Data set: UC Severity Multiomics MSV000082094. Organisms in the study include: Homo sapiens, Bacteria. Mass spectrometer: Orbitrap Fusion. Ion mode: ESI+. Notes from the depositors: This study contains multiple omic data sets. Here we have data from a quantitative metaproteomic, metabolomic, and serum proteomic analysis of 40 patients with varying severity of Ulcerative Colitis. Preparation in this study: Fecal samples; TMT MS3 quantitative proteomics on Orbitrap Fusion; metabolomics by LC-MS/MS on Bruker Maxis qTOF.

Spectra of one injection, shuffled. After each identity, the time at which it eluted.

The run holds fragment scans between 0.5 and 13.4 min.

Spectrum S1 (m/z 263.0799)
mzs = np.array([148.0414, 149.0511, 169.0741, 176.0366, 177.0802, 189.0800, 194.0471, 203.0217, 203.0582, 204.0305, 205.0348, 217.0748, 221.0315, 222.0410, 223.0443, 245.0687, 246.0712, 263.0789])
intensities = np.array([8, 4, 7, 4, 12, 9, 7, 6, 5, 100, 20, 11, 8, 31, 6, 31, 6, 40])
Ion C13H12FN2O3+, likely [M+H]+ of C13H11FN2O3; structure open. Class: Quinolines and derivatives. Retention 4.0 min.
Chance of each structure for C13H11FN2O3 [M+H]+: Nc1cc2c(cc1F)c(=O)c(C(=O)O)cn2C1CC1 (0.38); something else (0.62)
Peak assignments: 169.0741: C11H9N2+ loss of C2H3FO3; 177.0802: C10H10FN2+ loss of C3H2O3; 189.0800: C11H10FN2+ loss of C2H2O3; 217.0748: C12H10FN2O+ loss of CH2O2; 245.0687: C13H10FN2O2+ loss of H2O; 263.0789: C13H12FN2O3+ (precursor)

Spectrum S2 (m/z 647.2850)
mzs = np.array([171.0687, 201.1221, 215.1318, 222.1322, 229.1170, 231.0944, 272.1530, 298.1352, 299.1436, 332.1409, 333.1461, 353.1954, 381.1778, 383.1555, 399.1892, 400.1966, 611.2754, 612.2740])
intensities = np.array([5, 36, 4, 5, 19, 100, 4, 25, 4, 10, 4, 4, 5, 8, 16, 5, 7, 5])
Ion C26H43N6O13+, likely [M+H]+ of C26H42N6O13; structure open. Class: Polypeptides. Retention 2.9 min.
Chance of each structure for C26H42N6O13 [M+H]+: CC(C)CC(NC(=O)C(N)CC(=O)O)C(=O)NC(CO)C(=O)NC(C(=O)N1CCCC1C(=O)NC(CC(=O)O)C(=O)O)C(C)O (in silico) (0.11); something else (0.89)
Peak assignments: 201.1221: C9H17N2O3+; 272.1530: C7H22N5O6+; 298.1352: C8H20N5O7+; 381.1778: C17H25N4O6+; 400.1966: C19H30NO8+

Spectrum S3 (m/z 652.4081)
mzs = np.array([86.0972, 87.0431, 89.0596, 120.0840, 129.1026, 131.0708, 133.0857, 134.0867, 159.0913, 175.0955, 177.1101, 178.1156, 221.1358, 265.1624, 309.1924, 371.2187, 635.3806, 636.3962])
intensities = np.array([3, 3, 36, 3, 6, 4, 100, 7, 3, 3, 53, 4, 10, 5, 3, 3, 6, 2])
Level 3: C28H58O15 | [M+NH4]+ | HO-PEG14-OH or isomer | OCCOCCOCCOCCOCCOCCOCCOCCOCCOCCOCCOCCOCCOCCO. Retention 3.6 min.
Peak assignments: 87.0431: C4H7O2+; 89.0596: C4H9O2+; 131.0708: C6H11O3+; 133.0857: C6H13O3+; 175.0955: C8H15O4+; 177.1101: C8H17O4+; 221.1358: C10H21O5+

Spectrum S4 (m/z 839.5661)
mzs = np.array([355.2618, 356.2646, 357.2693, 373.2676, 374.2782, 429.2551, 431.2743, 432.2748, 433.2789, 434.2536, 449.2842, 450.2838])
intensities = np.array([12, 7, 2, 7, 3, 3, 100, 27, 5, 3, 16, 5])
Composition C48H80NaO10+; not identified further. Class: Steroids and steroid derivatives. Retention 4.8 min.
Peak assignments: 373.2676: C22H38NaO3+

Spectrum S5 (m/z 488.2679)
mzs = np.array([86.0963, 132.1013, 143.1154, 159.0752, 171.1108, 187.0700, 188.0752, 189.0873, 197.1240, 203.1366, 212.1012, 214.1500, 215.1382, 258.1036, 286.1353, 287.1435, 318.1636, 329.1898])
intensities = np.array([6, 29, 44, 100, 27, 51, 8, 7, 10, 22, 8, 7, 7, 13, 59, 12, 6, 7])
Ion C21H38N5O8+, likely [M+H]+ of C21H37N5O8; structure open. Retention 3.1 min.
Chance of each structure for C21H37N5O8 [M+H]+: CC(C)CC(NC(=O)C(C)NC(=O)C(CC(=O)O)NC(=O)C(C)NC(=O)C(N)C(C)C)C(=O)O (in silico) (0.08); CCC(C)C(NC(=O)C(C)NC(=O)C(CC(=O)O)NC(=O)C(C)NC(=O)C(N)C(C)C)C(=O)O (in silico) (0.03); something else (0.89)
Peak assignments: 86.0963: C5H12N+; 132.1013: C6H14NO2+; 159.0752: C6H11N2O3+; 187.0700: C7H11N2O4+; 189.0873: C7H13N2O4+; 197.1240: C5H17N4O4+; 212.1012: C9H14N3O3+; 215.1382: C10H19N2O3+; 286.1353: C7H20N5O7+; 287.1435: C9H23N2O8+; 318.1636: C13H24N3O6+; 329.1898: C12H29N2O8+

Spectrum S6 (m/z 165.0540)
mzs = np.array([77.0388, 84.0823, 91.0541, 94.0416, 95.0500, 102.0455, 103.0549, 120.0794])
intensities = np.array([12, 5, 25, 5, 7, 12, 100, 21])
Precursor ion composition C9H9O3+; no structure assigned. Retention 0.5 min.
Peak assignments: 77.0388: C6H5+ loss of C3H4O3; 91.0541: C7H7+ loss of C2H2O3; 95.0500: C6H7O+ loss of C3H2O2; 103.0549: C8H7+ loss of CH2O3

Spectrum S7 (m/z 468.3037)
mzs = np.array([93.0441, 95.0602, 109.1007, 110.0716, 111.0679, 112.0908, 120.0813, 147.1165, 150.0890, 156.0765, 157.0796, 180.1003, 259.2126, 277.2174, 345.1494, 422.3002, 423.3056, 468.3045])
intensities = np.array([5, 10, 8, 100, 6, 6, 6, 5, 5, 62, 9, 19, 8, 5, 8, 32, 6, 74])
Ion C24H42N3O6+, likely [M+H]+ of C24H41N3O6; structure open. Retention 4.3 min.
Peak assignments: 93.0441: C5H5N2+; 95.0602: C5H7N2+; 109.1007: C8H13+; 110.0716: C5H8N3+; 120.0813: C8H10N+; 147.1165: C11H15+; 156.0765: C6H10N3O2+; 180.1003: C10H14NO2+; 277.2174: C18H29O2+; 422.3002: C23H40N3O4+ loss of CH2O2; 468.3045: C24H42N3O6+ (precursor)

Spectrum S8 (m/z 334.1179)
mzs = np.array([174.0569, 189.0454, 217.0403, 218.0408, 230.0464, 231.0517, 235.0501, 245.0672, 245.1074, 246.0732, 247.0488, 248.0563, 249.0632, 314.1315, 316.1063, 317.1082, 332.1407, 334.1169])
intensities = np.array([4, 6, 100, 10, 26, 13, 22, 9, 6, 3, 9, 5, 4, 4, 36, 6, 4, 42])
Ion C16H17FN3O4+, likely [M+H]+ of C16H16FN3O4; structure open. Retention 3.9 min.
Chance of each structure for C16H16FN3O4 [M+H]+: O=CNCCNc1cc2c(cc1F)c(=O)c(C(=O)O)cn2C1CC1 (in silico) (0.13); NCCN(C=O)c1cc2c(cc1F)c(=O)c(C(=O)O)cn2C1CC1 (0.05); CCn1cc(C(=O)O)c(=O)c2cc(F)c(N3CCNC(=O)C3)cc21 (0.04); something else (0.78)
Peak assignments: 245.1074: C14H14FN2O+ loss of C2H3NO3; 247.0488: C12H8FN2O3+ loss of C4H9NO; 316.1063: C16H15FN3O3+ loss of H2O; 334.1169: C16H17FN3O4+ (precursor)

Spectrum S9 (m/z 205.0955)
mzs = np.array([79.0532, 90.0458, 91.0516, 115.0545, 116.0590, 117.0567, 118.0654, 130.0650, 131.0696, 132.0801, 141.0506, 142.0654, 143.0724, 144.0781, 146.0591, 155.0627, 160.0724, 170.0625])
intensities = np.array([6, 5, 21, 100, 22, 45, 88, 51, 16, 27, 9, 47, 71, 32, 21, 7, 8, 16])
[M+H]+ of Tryptophan (C11H12N2O2); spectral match. [nH]1cc(CC(N)C(=O)O)c2ccccc12. Class: Organoheterocyclic compounds > Indoles and derivatives. Retention 1.8 min.
Peak assignments: 115.0545: C9H7+ loss of C2H6N2O2; 118.0654: C8H8N+ from *c1c[nH]c2ccccc12; 130.0650: C9H8N+ indolylmethyl (quinolinium); 132.0801: C9H10N+ from *Cc1c[nH]c2ccccc12; 142.0654: C10H8N+ loss of CH5NO2; 146.0591: C9H8NO+ loss of C2H5NO

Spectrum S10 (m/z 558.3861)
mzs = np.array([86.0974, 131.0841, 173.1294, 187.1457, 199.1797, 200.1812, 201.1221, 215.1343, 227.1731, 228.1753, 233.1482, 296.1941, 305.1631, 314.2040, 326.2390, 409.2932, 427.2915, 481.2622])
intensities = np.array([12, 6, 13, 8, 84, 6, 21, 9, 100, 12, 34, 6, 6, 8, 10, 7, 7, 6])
Ion C27H52N5O7+, likely [M+H]+ of C27H51N5O7; structure open. Retention 4.1 min.
Peak assignments: 86.0974: C5H12N+; 131.0841: C10H11+; 187.1457: C14H19+; 199.1797: C11H23N2O+; 201.1221: C9H17N2O3+; 227.1731: C12H23N2O2+; 233.1482: C10H21N2O4+; 305.1631: C20H21N2O+; 326.2390: C12H32N5O5+

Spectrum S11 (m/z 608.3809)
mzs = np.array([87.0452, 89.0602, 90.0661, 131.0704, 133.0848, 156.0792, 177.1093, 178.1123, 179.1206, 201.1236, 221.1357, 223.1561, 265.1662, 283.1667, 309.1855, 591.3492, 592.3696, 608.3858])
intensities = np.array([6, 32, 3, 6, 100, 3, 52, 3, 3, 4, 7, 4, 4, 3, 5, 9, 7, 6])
C26H54O14, seen as [M+NH4]+; assigned to HO-PEG13-OH, OCCOCCOCCOCCOCCOCCOCCOCCOCCOCCOCCOCCOCCO. Class: Organooxygen compounds. Retention 3.6 min.
Chance of each structure for C26H54O14 [M+NH4]+: HO-PEG13-OH, OCCOCCOCCOCCOCCOCCOCCOCCOCCOCCOCCOCCOCCO (0.92); something else (0.08)
Peak assignments: 89.0602: C4H9O2+ from *CCOCCO; 131.0704: C6H11O3+; 133.0848: C6H13O3+ from *CCOCCOCCO; 221.1357: C10H21O5+ from *CCOCCOCCOCCOCCO; 309.1855: C21H25O2+; 608.3858: C26H58NO14+ (precursor)

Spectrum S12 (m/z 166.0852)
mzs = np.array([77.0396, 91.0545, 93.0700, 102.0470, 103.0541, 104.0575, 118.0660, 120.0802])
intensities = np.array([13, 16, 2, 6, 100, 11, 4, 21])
Level 3: C9H11NO2 | [M+H]+ | Phenylalanine or isomer | NC(Cc1ccccc1)C(=O)O. Compound class: Organic acids and derivatives / Carboxylic acids and derivatives. Retention 0.6 min.
Peak assignments: 77.0396: C6H5+ loss of C3H7NO2; 91.0545: C7H7+ loss of C2H5NO2; 93.0700: C7H9+ loss of C2H3NO2; 103.0541: C8H7+ loss of CH5NO2; 118.0660: C8H8N+ loss of CH4O2; 120.0802: C8H10N+ loss of CH2O2

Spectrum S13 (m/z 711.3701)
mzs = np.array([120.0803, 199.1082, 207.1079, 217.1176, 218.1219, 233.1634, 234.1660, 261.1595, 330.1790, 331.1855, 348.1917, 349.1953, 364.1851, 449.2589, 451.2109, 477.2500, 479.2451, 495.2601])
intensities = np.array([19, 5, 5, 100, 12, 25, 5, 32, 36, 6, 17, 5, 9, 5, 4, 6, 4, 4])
Ion C36H51N6O9+, likely [M+H]+ of C36H50N6O9; structure open. Class: Polypeptides. Retention 4.1 min.
Peak assignments: 120.0803: C8H10N+; 199.1082: C9H15N2O3+; 207.1079: C6H15N4O4+; 233.1634: C14H21N2O+; 261.1595: C15H21N2O2+; 330.1790: C18H24N3O3+; 364.1851: C18H26N3O5+

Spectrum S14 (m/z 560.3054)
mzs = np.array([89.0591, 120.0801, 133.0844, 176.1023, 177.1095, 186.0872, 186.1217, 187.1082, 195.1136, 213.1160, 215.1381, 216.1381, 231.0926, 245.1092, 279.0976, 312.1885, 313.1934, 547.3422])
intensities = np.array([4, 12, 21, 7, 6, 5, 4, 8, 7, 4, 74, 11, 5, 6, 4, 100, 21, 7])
Ion C28H42N5O7+, likely [M+H]+ of C28H41N5O7; structure open. Class: Polypeptides. Retention 3.5 min.
Chance of each structure for C28H41N5O7 [M+H]+: CC(C)C(NC(=O)C1CCCN1C(=O)C1CCCN1C(=O)C(NC(=O)C(N)Cc1ccccc1)C(C)O)C(=O)O (in silico) (0.22); something else (0.78)
Peak assignments: 120.0801: C8H10N+; 176.1023: C6H14N3O3+; 186.0872: C7H12N3O3+; 186.1217: C8H16N3O2+; 187.1082: C8H15N2O3+; 195.1136: C10H15N2O2+; 215.1381: C10H19N2O3+; 216.1381: C14H18NO+; 245.1092: C5H17N4O7+; 279.0976: C13H15N2O5+

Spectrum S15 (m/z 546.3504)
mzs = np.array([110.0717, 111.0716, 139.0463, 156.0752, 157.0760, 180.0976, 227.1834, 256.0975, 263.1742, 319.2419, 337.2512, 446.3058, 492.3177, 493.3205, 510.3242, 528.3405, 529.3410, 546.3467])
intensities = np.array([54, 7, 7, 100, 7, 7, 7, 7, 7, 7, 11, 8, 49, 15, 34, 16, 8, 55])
[M+H]+ of C30H47N3O6. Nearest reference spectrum His-CA, C1(C(C)CCC(=O)NC(Cc2c[nH]cn2)C(=O)O)CCC2C3C(O)CC4CC(O)CCC4(C)C3CC(O)C12C; the fit is partial, so an isomer is as likely. Alternative with the same formula: His-bMCA (CC(CCC(=O)NC(Cc1c[nH]cn1)C(=O)O)C1CCC2C3C(O)C(O)C4CC(O)CCC4(C)C3CCC12C). Retention 4.5 min.
Peak assignments: 110.0717: C5H8N3+; 156.0752: C6H10N3O2+; 319.2419: C24H31+; 337.2512: C24H33O+; 492.3177: C30H42N3O3+ loss of 3 H2O; 528.3405: C30H46N3O5+ loss of H2O; 546.3467: C30H48N3O6+ (precursor)

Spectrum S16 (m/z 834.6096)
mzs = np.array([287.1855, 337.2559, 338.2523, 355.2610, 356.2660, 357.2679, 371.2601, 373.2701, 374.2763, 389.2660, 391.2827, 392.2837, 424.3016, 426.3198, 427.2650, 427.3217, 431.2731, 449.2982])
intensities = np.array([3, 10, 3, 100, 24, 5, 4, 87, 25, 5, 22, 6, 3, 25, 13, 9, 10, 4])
Composition C48H84NO10+; not identified further. Class: Steroids and steroid derivatives. Retention 4.8 min.
Peak assignments: 337.2559: C17H37O6+; 355.2610: C24H35O2+; 373.2701: C24H37O3+; 389.2660: C24H37O4+; 391.2827: C24H39O4+; 426.3198: C24H44NO5+; 431.2731: C33H35+

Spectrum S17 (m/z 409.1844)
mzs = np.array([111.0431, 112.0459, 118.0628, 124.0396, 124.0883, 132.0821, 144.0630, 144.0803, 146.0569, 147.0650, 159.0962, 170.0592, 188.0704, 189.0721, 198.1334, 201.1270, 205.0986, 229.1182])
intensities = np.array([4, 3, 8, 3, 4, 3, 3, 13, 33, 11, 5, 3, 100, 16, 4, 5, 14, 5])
Composition C22H25N4O4+; not identified further. Class: Indoles and derivatives. Retention 2.5 min.
Chance of each structure for C11H12N2O2 [2M+H]+: Tryptophan, NC(Cc1c[nH]c2ccccc12)C(=O)O (0.30); something else (0.70)
Peak assignments: 144.0803: C10H10N+; 188.0704: C11H10NO2+; 201.1270: C14H17O+; 205.0986: C16H13+; 229.1182: C10H17N2O4+

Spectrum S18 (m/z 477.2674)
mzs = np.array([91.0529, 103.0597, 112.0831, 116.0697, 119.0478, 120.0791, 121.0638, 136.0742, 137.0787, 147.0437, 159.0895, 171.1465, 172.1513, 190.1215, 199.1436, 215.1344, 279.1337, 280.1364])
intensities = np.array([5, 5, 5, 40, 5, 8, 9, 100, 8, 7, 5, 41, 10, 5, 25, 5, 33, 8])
Ion C24H37N4O6+, likely [M+H]+ of C24H36N4O6; structure open. Retention 3.2 min.
Chance of each structure for C24H36N4O6 [M+H]+: CC(C)C(N)C(=O)NC(C(=O)NC(Cc1ccc(O)cc1)C(=O)N1CCCC1C(=O)O)C(C)C (in silico) (0.22); something else (0.78)
Peak assignments: 91.0529: C7H7+; 116.0697: C5H10NO2+; 119.0478: C8H7O+; 120.0791: C8H10N+; 121.0638: C8H9O+; 136.0742: C8H10NO+; 147.0437: C9H7O2+; 159.0895: C10H11N2+; 190.1215: C12H16NO+; 199.1436: C10H19N2O2+; 279.1337: C14H19N2O4+

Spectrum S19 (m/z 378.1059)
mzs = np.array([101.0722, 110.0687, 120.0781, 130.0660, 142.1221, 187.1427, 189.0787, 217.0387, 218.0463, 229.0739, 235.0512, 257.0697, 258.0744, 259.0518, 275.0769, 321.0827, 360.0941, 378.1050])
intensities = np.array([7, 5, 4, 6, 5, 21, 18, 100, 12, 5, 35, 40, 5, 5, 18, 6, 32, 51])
Ion C17H17FN3O6+, likely [M+H]+ of C17H16FN3O6; structure open. Class: Carboxylic acids and derivatives. Retention 3.6 min.
Chance of each structure for C17H16FN3O6 [M+H]+: O=C(O)CNC(=O)CNc1cc2c(cc1F)c(=O)c(C(=O)O)cn2C1CC1 (in silico) (0.11); something else (0.89)
Peak assignments: 130.0660: C6H9FNO+; 229.0739: C16H9N2+; 257.0697: C14H10FN2O2+; 259.0518: C13H8FN2O3+; 360.0941: C17H15FN3O5+ loss of H2O; 378.1050: C17H17FN3O6+ (precursor)

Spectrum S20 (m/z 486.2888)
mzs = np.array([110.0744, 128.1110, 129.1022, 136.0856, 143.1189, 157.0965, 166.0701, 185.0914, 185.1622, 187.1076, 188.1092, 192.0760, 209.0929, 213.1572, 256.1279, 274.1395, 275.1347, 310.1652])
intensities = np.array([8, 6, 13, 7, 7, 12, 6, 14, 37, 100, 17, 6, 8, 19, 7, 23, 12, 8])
Ion C22H40N5O7+, likely [M+H]+ of C22H39N5O7; structure open. Class: Polypeptides. Retention 2.9 min.
Chance of each structure for C22H39N5O7 [M+H]+: CC(C)CC(NC(=O)C(N)C(C)C)C(=O)NC(CO)C(=O)N1CCCC1C(=O)NC(C)C(=O)O (0.30); CCC(C)C(NC(=O)C(N)C(C)C)C(=O)NC(CO)C(=O)N1CCCC1C(=O)NC(C)C(=O)O (in silico) (0.05); something else (0.65)
Peak assignments: 129.1022: C6H13N2O+; 136.0856: C7H10N3+; 157.0965: C7H13N2O2+; 185.0914: C8H13N2O3+; 187.1076: C8H15N2O3+; 192.0760: C9H10N3O2+; 256.1279: C11H18N3O4+; 274.1395: C11H20N3O5+; 275.1347: C10H19N4O5+; 310.1652: C16H24NO5+

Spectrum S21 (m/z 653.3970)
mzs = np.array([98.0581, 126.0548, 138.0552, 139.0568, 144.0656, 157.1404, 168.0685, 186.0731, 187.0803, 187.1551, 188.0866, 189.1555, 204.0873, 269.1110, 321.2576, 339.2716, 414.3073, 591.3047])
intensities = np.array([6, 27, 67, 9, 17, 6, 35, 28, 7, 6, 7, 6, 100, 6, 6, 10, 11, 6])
Ion C34H57N2O10+, likely [M+H]+ of C34H56N2O10; structure open. Class: Steroids and steroid derivatives. Retention 4.5 min.
Chance of each structure for C34H56N2O10 [M+H]+: CC(=O)NC1C(OC2CC3CC(O)CCC3(C)C3CCC4(C)C(C(C)CCC(=O)NCC(=O)O)CCC4C23)OC(CO)C(O)C1O (0.30); CC(=O)NC1C(OC2CCC3(C)C(C2)CC(O)C2C3CCC3(C)C(C(C)CCC(=O)NCC(=O)O)CCC23)OC(CO)C(O)C1O (0.20); something else (0.50)
Peak assignments: 98.0581: C5H8NO+; 126.0548: C6H8NO2+; 138.0552: C7H8NO2+; 144.0656: C6H10NO3+; 204.0873: C8H14NO5+; 269.1110: C12H17N2O5+; 321.2576: C24H33+

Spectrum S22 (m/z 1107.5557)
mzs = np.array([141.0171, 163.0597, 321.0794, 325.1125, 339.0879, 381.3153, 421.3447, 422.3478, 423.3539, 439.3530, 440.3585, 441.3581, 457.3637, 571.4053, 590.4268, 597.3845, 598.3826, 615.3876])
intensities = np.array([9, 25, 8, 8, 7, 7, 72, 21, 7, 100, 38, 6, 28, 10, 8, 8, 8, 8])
[M+H]+ of C53H86O24; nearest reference CC1(C)CC2C3=CCC4C5(C)CCC(OC6OC(C(=O)O)C(O)C(O)C6OC6OC(CO)C(O)C(O)C6O)C(C)(CO)C5CCC4(C)C3(C)CCC2(C)C(OC2OCC(O)C(OC3OC(CO)C(O)C(O)C3O)C2O)C1O, or a close isomer. Compound class: Lipids and lipid-like molecules / Prenol lipids. Retention 4.2 min.
Peak assignments: 141.0171: C6H5O4+; 163.0597: C6H11O5+; 321.0794: C12H17O10+; 325.1125: C12H21O10+; 339.0879: C12H19O11+; 421.3447: C30H45O+; 439.3530: C30H47O2+; 457.3637: C30H49O3+

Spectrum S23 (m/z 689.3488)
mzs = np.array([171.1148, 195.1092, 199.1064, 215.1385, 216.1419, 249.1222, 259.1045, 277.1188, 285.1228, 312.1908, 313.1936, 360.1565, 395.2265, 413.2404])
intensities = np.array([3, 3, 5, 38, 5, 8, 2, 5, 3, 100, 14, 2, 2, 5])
Ion C33H49N6O10+, likely [M+H]+ of C33H48N6O10; structure open. Class: Polypeptides. Retention 3.6 min.
Chance of each structure for C33H48N6O10 [M+H]+: CC(C)C(NC(=O)C1CCCN1C(=O)C1CCCN1C(=O)C(NC(=O)C(Cc1ccccc1)NC(=O)C(N)CCC(=O)O)C(C)O)C(=O)O (in silico) (0.21); something else (0.79)
Peak assignments: 199.1064: C9H15N2O3+; 215.1385: C10H19N2O3+; 249.1222: C13H17N2O3+; 312.1908: C15H26N3O4+

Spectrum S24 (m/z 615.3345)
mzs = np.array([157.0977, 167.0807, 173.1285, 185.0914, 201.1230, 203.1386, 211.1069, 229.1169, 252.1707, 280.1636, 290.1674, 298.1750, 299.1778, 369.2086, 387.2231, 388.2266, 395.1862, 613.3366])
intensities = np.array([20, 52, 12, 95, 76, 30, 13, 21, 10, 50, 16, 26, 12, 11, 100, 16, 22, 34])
Ion C27H47N6O10+, likely [M+H]+ of C27H46N6O10; structure open. Class: Polypeptides. Retention 3.6 min.
Peak assignments: 157.0977: C7H13N2O2+; 167.0807: C8H11N2O2+; 173.1285: C8H17N2O2+; 185.0914: C8H13N2O3+; 201.1230: C9H17N2O3+; 203.1386: C9H19N2O3+; 211.1069: C10H15N2O3+; 280.1636: C14H22N3O3+; 298.1750: C14H24N3O4+

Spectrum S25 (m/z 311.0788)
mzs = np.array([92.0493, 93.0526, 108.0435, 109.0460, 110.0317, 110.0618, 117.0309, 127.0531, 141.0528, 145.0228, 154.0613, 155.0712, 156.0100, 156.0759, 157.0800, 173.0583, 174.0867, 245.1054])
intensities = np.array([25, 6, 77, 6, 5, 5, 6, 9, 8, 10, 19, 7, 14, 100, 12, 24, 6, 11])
Level 3: C12H14N4O4S | [M+H]+ | Sulfadimethoxine or isomer | COc1cc(NS(=O)(=O)c2ccc(N)cc2)nc(OC)n1 Could also be Sulfadoxine (COc1ncnc(NS(=O)(=O)c2ccc(N)cc2)c1OC). Belongs to Benzenoids > Benzene and substituted derivatives. Retention 4.3 min.
Peak assignments: 92.0493: C6H6N+; 108.0435: C6H6NO+; 127.0531: C10H7+; 154.0613: C6H8N3O2+; 156.0100: C6H6NO2S+; 156.0759: C6H10N3O2+
